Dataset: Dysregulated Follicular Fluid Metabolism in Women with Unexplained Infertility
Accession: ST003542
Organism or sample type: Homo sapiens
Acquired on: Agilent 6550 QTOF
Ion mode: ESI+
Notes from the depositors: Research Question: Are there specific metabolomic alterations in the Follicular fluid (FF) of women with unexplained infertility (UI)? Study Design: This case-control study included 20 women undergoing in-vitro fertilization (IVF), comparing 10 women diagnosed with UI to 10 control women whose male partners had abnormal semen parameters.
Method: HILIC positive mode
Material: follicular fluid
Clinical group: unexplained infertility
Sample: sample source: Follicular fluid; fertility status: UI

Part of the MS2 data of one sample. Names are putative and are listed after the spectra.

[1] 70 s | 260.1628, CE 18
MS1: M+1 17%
124.1110:50 C8H14N+ | 125.1137:2 | 260.1625:100 precursor
[2] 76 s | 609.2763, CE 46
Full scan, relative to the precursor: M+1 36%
120.0783:5 | 159.0664:5 | 174.0901:85 C11H12NO+ | 188.1034:4 | 195.0639:100 C10H11O4+ | 236.1266:9 C13H18NO3+ | 365.1826:8 C22H25N2O3+ | 397.2099:5 | 448.1928:6 C23H30NO8+
[3] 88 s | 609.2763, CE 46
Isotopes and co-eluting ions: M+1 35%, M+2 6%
139.0741:7 C8H11O2+ | 159.0675:8 | 160.0735:8 C10H10NO+ | 161.0818:5 | 167.0726:4 | 174.0903:91 C11H12NO+ | 188.1031:5 | 192.1004:8 C11H14NO2+ | 195.0640:100 C10H11O4+ | 199.0976:5 | 204.0971:4 | 236.1252:12 C13H18NO3+ | 238.1159:4 | 301.0660:7 | 365.1822:16 C22H25N2O3+ | 397.2083:20 C23H29N2O4+
[4] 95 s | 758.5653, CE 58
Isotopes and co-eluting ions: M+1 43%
124.9987:13 C2H6O4P+ | 184.0713:100 C5H15NO4P+ | 296.1815:7
[5] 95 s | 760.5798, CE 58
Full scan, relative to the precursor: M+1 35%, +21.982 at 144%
124.9984:18 C2H6O4P+ | 184.0717:100 C5H15NO4P+
[6] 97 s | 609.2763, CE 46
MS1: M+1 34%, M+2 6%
130.0636:6 C9H8N+ | 162.0876:4 | 167.0679:13 C9H11O3+ | 174.0895:81 C11H12NO+ | 195.0640:100 C10H11O4+ | 200.1054:4 C13H14NO+ | 204.1008:6 C12H14NO2+ | 224.1257:5 C12H18NO3+ | 365.1823:4 C22H25N2O3+ | 397.2048:7 | 448.1925:6 C23H30NO8+
[7] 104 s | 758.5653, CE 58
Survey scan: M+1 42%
104.1045:5 | 124.9986:16 C2H6O4P+ | 184.0715:100 C5H15NO4P+
[8] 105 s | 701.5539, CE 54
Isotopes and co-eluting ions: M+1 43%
124.9973:12 C4HN2O3+ | 137.0569:6 | 184.0718:100 C5H15NO4P+
[9] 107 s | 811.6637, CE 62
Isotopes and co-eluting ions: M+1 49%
124.9991:17 C2H6O4P+ | 184.0714:100 C5H15NO4P+
[10] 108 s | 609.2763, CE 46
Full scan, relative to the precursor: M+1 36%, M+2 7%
104.1040:5 | 124.0509:5 | 162.0880:5 | 167.0663:6 | 174.0888:79 C11H12NO+ | 181.0837:4 C10H13O3+ | 192.0980:11 | 195.0636:100 C10H11O4+ | 201.0773:5 | 224.1243:12 | 236.1251:12 C13H18NO3+ | 266.1352:4 C14H20NO4+ | 279.1478:5 | 286.0327:4 C14H8NO6+ | 288.1345:5 C20H18NO+ | 336.1541:7 | 348.1599:5 | 365.1815:7 C22H25N2O3+ | 382.1804:4 | 397.2073:10 C23H29N2O4+
[11] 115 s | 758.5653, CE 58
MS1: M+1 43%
124.9977:14 C2H6O4P+ | 184.0716:100 C5H15NO4P+
[12] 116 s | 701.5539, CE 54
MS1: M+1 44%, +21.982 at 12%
124.9981:8 C2H6O4P+ | 166.0615:5 C5H13NO3P+ | 184.0718:100 C5H15NO4P+
[13] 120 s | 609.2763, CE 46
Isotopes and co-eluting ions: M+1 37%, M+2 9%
104.1077:4 | 109.0631:5 C7H9O+ | 131.0697:4 C6H11O3+ | 143.0721:7 | 160.0726:6 | 174.0901:94 C11H12NO+ | 181.0850:4 C10H13O3+ | 192.0983:10 | 195.0632:100 C10H11O4+ | 200.1054:7 C13H14NO+ | 216.0989:6 C13H14NO2+ | 227.1160:4 C14H15N2O+ | 236.1250:14 C13H18NO3+ | 247.0935:5 C14H15O4+ | 301.0723:5 | 365.1831:9 C22H25N2O3+ | 397.2077:16 C23H29N2O4+ | 448.1969:12
[14] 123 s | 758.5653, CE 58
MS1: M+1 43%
124.9982:12 C2H6O4P+ | 184.0714:100 C5H15NO4P+
[15] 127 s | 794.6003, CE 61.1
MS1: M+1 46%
104.1053:11 C5H14NO+ | 124.9983:22 C2H6O4P+ | 174.0892:31 C11H12NO+ | 184.0714:100 C5H15NO4P+ | 185.0758:4 | 195.0632:32 C10H11O4+ | 365.1811:6 | 397.2064:5
[16] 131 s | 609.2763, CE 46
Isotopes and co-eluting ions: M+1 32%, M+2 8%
104.1057:9 C5H14NO+ | 109.0635:4 C7H9O+ | 139.0742:10 C8H11O2+ | 147.0422:5 C9H7O2+ | 147.0887:6 | 155.0823:5 | 159.0651:15 | 160.0744:5 C10H10NO+ | 167.0688:7 C9H11O3+ | 172.0725:4 | 174.0892:88 C11H12NO+ | 188.1051:11 C12H14NO+ | 192.0984:14 | 195.0641:100 C10H11O4+ | 196.0669:8 | 200.1051:7 C13H14NO+ | 224.1281:5 | 236.1253:13 C13H18NO3+ | 267.1100:5 C16H15N2O2+ | 296.1221:5 | 365.1845:5 | 397.2076:10 C23H29N2O4+
[17] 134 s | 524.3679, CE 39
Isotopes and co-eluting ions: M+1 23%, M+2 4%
104.1059:51 C5H14NO+ | 124.9981:23 C2H6O4P+ | 184.0721:100 C5H15NO4P+
[18] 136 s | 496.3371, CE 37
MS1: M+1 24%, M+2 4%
104.1055:31 C5H14NO+ | 124.9978:11 C2H6O4P+ | 184.0715:100 C5H15NO4P+
[19] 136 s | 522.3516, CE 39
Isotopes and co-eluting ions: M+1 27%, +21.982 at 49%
104.1056:48 C5H14NO+ | 124.9979:21 C2H6O4P+ | 166.0611:5 C5H13NO3P+ | 184.0712:100 C5H15NO4P+
[20] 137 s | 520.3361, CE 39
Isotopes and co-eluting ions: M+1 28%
104.1057:44 C5H14NO+ | 124.9979:15 C2H6O4P+ | 166.0602:8 C5H13NO3P+ | 184.0716:100 C5H15NO4P+
[21] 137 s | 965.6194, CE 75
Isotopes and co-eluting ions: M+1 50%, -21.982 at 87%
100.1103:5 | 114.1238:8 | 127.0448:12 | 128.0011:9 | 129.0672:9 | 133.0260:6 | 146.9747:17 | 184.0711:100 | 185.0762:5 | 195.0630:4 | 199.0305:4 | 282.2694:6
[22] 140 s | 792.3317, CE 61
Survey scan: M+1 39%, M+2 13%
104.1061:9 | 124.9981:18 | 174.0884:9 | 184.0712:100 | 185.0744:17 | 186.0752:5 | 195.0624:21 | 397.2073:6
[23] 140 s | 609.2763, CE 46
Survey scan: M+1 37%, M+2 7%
104.1055:8 C5H14NO+ | 131.0700:6 | 133.0855:4 | 144.0812:6 | 145.0504:4 | 152.0436:7 | 152.1023:9 | 160.0726:8 | 174.0890:86 C11H12NO+ | 184.0746:6 C12H10NO+ | 185.0799:6 C9H13O4+ | 192.0984:5 | 195.0637:100 C10H11O4+ | 211.0940:4 C11H15O4+ | 236.1258:12 C13H18NO3+ | 289.1038:5 C16H17O5+ | 301.0681:4 C16H13O6+ | 336.1537:4 | 365.1833:6 C22H25N2O3+ | 397.2074:10 C23H29N2O4+ | 448.1995:5
[24] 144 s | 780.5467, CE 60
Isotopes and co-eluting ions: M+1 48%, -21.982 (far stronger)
101.0565:8 | 104.1052:12 C5H14NO+ | 114.0631:24 | 114.1123:6 | 114.1290:11 | 117.0294:8 C6H6NaO+ | 124.9972:24 | 135.1148:4 C10H15+ | 137.1338:5 | 146.9787:7 | 166.0623:4 | 184.0711:100 | 206.0422:15 C10H8NO4+
[25] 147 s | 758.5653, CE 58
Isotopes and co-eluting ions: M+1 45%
124.9986:12 C2H6O4P+ | 184.0722:100 C5H15NO4P+

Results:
1 (260.1628): Ion formula C16H22NO2+; adduct and structure open.
Structure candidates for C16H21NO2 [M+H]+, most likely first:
grandisine D, CC1CC=CC(=O)C1C(=O)C1=CCCN2CCCC12 10%
(8-methyl-8-azabicyclo[3.2.1]octan-3-yl) 4-methylbenzoate, Cc1ccc(C(=O)OC2CC3CCC(C2)N3C)cc1 3%
not listed 87%
2 (609.2763): [M+H]+ of C33H40N2O9: Reserpine, COC(=O)C1C2CC3c4[nH]c5cc(OC)ccc5c4CCN3CC2CC(OC(=O)c2cc(OC)c(OC)c(OC)c2)C1OC, or an isomer much like it. Likely class: Corynanthean-type alkaloids.
Structure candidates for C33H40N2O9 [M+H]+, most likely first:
Reserpine, COC(=O)C1C2CC3c4[nH]c5cc(OC)ccc5c4CCN3CC2CC(OC(=O)c2cc(OC)c(OC)c(OC)c2)C1OC 46%
Methoserpidine, COC(=O)C1C2CC3c4[nH]c5ccc(OC)cc5c4CCN3CC2CC(OC(=O)c2cc(OC)c(OC)c(OC)c2)C1OC 9%
not listed 45%
3 (609.2763): [M+H]+ of C33H40N2O9: Reserpine, COC(=O)C1C2CC3c4[nH]c5cc(OC)ccc5c4CCN3CC2CC(OC(=O)c2cc(OC)c(OC)c(OC)c2)C1OC, or an isomer much like it. Likely class: Corynanthean-type alkaloids.
Structure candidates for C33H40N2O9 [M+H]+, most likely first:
Reserpine, COC(=O)C1C2CC3c4[nH]c5cc(OC)ccc5c4CCN3CC2CC(OC(=O)c2cc(OC)c(OC)c(OC)c2)C1OC 45%
Methoserpidine, COC(=O)C1C2CC3c4[nH]c5ccc(OC)cc5c4CCN3CC2CC(OC(=O)c2cc(OC)c(OC)c(OC)c2)C1OC 9%
not listed 46%
4 (758.5653): [M+H]+ of PC 34:2, C42H80NO8P (rule-based lipid annotation).
5 (760.5798): Level 3: PC 34:1 | C42H82NO8P | [M+H]+.
6 (609.2763): [M+H]+ of C33H40N2O9: Reserpine, COC(=O)C1C2CC3c4[nH]c5cc(OC)ccc5c4CCN3CC2CC(OC(=O)c2cc(OC)c(OC)c(OC)c2)C1OC, or an isomer much like it. Likely class: Corynanthean-type alkaloids.
Structure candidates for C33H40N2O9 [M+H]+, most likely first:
Reserpine, COC(=O)C1C2CC3c4[nH]c5cc(OC)ccc5c4CCN3CC2CC(OC(=O)c2cc(OC)c(OC)c(OC)c2)C1OC 45%
Methoserpidine, COC(=O)C1C2CC3c4[nH]c5ccc(OC)cc5c4CCN3CC2CC(OC(=O)c2cc(OC)c(OC)c(OC)c2)C1OC 9%
not listed 46%
7 (758.5653): Level 3: PC 34:2 | C42H80NO8P | [M+H]+.
8 (701.5539): Lipid: SM 34:2;O2 (C39H77N2O6P, [M+H]+). Sum composition; the individual chains are not resolved.
9 (811.6637): Likely formula C47H91N2O6P ([M+H]+, ion C47H92N2O6P+). Likely class: Sphingolipids.
10 (609.2763): [M+H]+ of C33H40N2O9: Reserpine, COC(=O)C1C2CC3c4[nH]c5cc(OC)ccc5c4CCN3CC2CC(OC(=O)c2cc(OC)c(OC)c(OC)c2)C1OC, or an isomer much like it. Likely class: Corynanthean-type alkaloids.
Structure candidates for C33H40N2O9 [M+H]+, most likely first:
Reserpine, COC(=O)C1C2CC3c4[nH]c5cc(OC)ccc5c4CCN3CC2CC(OC(=O)c2cc(OC)c(OC)c(OC)c2)C1OC 44%
Methoserpidine, COC(=O)C1C2CC3c4[nH]c5ccc(OC)cc5c4CCN3CC2CC(OC(=O)c2cc(OC)c(OC)c(OC)c2)C1OC 9%
not listed 47%
11 (758.5653): Level 3: PC 34:2 | C42H80NO8P | [M+H]+.
12 (701.5539): Fragments are those of a sphingomyelin. Mass fits SM 34:2;O2, C39H77N2O6P, as [M+H]+. Only the total of carbons and double bonds is known.
13 (609.2763): [M+H]+ of C33H40N2O9: Reserpine, COC(=O)C1C2CC3c4[nH]c5cc(OC)ccc5c4CCN3CC2CC(OC(=O)c2cc(OC)c(OC)c(OC)c2)C1OC, or an isomer much like it. Likely class: Corynanthean-type alkaloids.
Structure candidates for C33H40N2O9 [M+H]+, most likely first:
Reserpine, COC(=O)C1C2CC3c4[nH]c5cc(OC)ccc5c4CCN3CC2CC(OC(=O)c2cc(OC)c(OC)c(OC)c2)C1OC 44%
Methoserpidine, COC(=O)C1C2CC3c4[nH]c5ccc(OC)cc5c4CCN3CC2CC(OC(=O)c2cc(OC)c(OC)c(OC)c2)C1OC 9%
not listed 47%
14 (758.5653): Level 3: PC 34:2 | C42H80NO8P | [M+H]+. Sum composition; the individual chains are not resolved.
15 (794.6003): Lipid: PC O-38:5 (C46H84NO7P, [M+H]+).
16 (609.2763): [M+H]+ of C33H40N2O9: Reserpine, COC(=O)C1C2CC3c4[nH]c5cc(OC)ccc5c4CCN3CC2CC(OC(=O)c2cc(OC)c(OC)c(OC)c2)C1OC, or an isomer much like it. Likely class: Corynanthean-type alkaloids.
Structure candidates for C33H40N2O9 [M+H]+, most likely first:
Reserpine, COC(=O)C1C2CC3c4[nH]c5cc(OC)ccc5c4CCN3CC2CC(OC(=O)c2cc(OC)c(OC)c(OC)c2)C1OC 45%
Methoserpidine, COC(=O)C1C2CC3c4[nH]c5ccc(OC)cc5c4CCN3CC2CC(OC(=O)c2cc(OC)c(OC)c(OC)c2)C1OC 9%
not listed 46%
17 (524.3679): [M+H]+ of LPC 18:0, C26H54NO7P (rule-based lipid annotation).
18 (496.3371): [M+H]+ of LPC 16:0, C24H50NO7P (rule-based lipid annotation).
19 (522.3516): Fragments are those of a lysophosphatidylcholine. Mass fits LPC 18:1, C26H52NO7P, as [M+H]+.
20 (520.3361): LPC 18:2, C26H50NO7P, [M+H]+; lysophosphatidylcholine by its class-specific fragments.
21 (965.6194): Unassigned.
22 (792.3317): No annotation.
23 (609.2763): [M+H]+ of C33H40N2O9: Reserpine, COC(=O)C1C2CC3c4[nH]c5cc(OC)ccc5c4CCN3CC2CC(OC(=O)c2cc(OC)c(OC)c(OC)c2)C1OC, or an isomer much like it. Likely class: Corynanthean-type alkaloids.
Structure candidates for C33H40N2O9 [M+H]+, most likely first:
Reserpine, COC(=O)C1C2CC3c4[nH]c5cc(OC)ccc5c4CCN3CC2CC(OC(=O)c2cc(OC)c(OC)c(OC)c2)C1OC 44%
Methoserpidine, COC(=O)C1C2CC3c4[nH]c5ccc(OC)cc5c4CCN3CC2CC(OC(=O)c2cc(OC)c(OC)c(OC)c2)C1OC 9%
not listed 47%
24 (780.5467): Ion formula C42H80NNaO8P+; adduct and structure open. Likely class: Glycerophospholipids. This ion alone may not settle the call.
25 (758.5653): phosphatidylcholine; PC 34:2; C42H80NO8P; [M+H]+.
